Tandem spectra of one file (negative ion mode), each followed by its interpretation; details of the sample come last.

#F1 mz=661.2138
59.014; 9 "C2H3O2-" | 61.988; 10 | 71.014; 6 "C3H3O2-" | 83.050; 5 "C5H7O-" | 85.029; 4 "C4H5O2-" | 95.014; 4 "C5H3O2-" | 107.014; 4 | 108.022; 88 "C6H4O2-•" | 109.030; 32 "C6H5O2-" | 111.009; 4 "C5H3O3-" | 113.025; 4 "C5H5O3-" | 123.009; 9 | 123.045; 7 "C7H7O2-" | 125.024; 11 "C6H5O3-" | 127.040; 5 "C6H7O3-" | 139.003; 6 | 140.011; 6 | 151.003; 5 | 152.011; 76 "C7H4O4-•" | 153.020; 24 "C7H5O4-" | 168.006; 6 | 169.014; 14 "C7H5O5-" | 171.103; 10 "C9H15O3-" | 197.118; 22 "C11H17O3-" | 201.113; 13 "C10H17O4-" | 209.118; 22 "C12H17O3-" | 210.121; 4 | 211.135; 8 "C12H19O3-" | 227.128; 5 | 253.092; 6 "C9H17O8-" | 345.134; 10 "C19H21O6-" | 363.146; 12 "C19H23O7-" | 509.203; 50 "C25H33O11-" | 510.207; 7 | 617.222; 6 | 661.212; 100 "C32H37O15- (precursor)"
Result: Best ion formula, uncertain: C32H37O15-. CE 27.5.

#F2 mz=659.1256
59.014; 6 "C2H3O2-" | 61.988; 4 | 71.014; 8 "C3H3O2-" | 85.029; 4 | 95.014; 5 "C5H3O2-" | 101.024; 4 "C4H5O3-" | 107.014; 11 | 113.024; 4 "C5H5O3-" | 116.928; 4 | 123.009; 14 | 125.024; 85 "C6H5O3-" | 132.021; 4 | 134.037; 10 | 137.024; 8 "C7H5O3-" | 139.004; 8 | 139.040; 5 "C7H7O3-" | 140.012; 4 | 151.003; 9 | 160.017; 11 | 161.024; 7 "C9H5O3-" | 168.007; 11 "C7H4O5-•" | 169.014; 100 "C7H5O5-" | 170.018; 4 | 175.040; 9 "C10H7O3-" | 183.029; 4 | 193.050; 5 "C10H9O4-" | 211.025; 25 "C9H7O6-" | 271.046; 19 "C11H11O8-" | 281.065; 5 | 295.045; 6 | 313.056; 29 "C13H13O9-" | 465.067; 73 "C20H17O13-" | 466.069; 8 | 489.104; 19 "C23H21O12-" | 507.109; 10 | 659.124; 57 "C30H27O17- (precursor)"
Result: Likely formula C30H28O17 ([M-H]-, ion C30H27O17-). CE 27.5.

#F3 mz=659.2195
59.014; 18 "C2H3O2-" | 71.014; 15 "C3H3O2-" | 73.029; 3 "C3H5O2-" | 85.030; 4 "C4H5O2-" | 89.025; 11 "C3H5O3-" | 95.014; 3 "C5H3O2-" | 101.025; 10 "C4H5O3-" | 107.014; 12 | 113.024; 7 "C5H5O3-" | 116.928; 5 | 119.035; 6 | 123.009; 24 | 125.025; 48 "C6H5O3-" | 139.004; 5 | 151.004; 11 | 169.014; 90 "C7H5O5-" | 170.017; 3 | 211.025; 8 "C9H7O6-" | 345.155; 10 "C16H25O8-" | 387.167; 3 "C18H27O9-" | 481.172; 5 | 497.166; 9 "C23H29O12-" | 659.219; 100 "C29H39O17- (precursor)"
Result: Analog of Eucalmaidin B (CC(C)(O)C1CC=C(C(=O)OCC2OC(Oc3c(O)cc(C(=O)O)cc3O)C(O)C(O)C2O)CC1); mass difference +162.0528, +C6H10O5. Formula C29H40O17, [M-H]-. Most simply a hexose added (glycoside), position undetermined. Treat the relationship as a lead only. CE 27.5.

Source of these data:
Organism listed for the study: Toxicodendron succedaneum
Mass spectrometer: Q Exactive
Dataset: Reference metabolome of Toxicodendron succedaneum, several tissues, redundant spectra removed
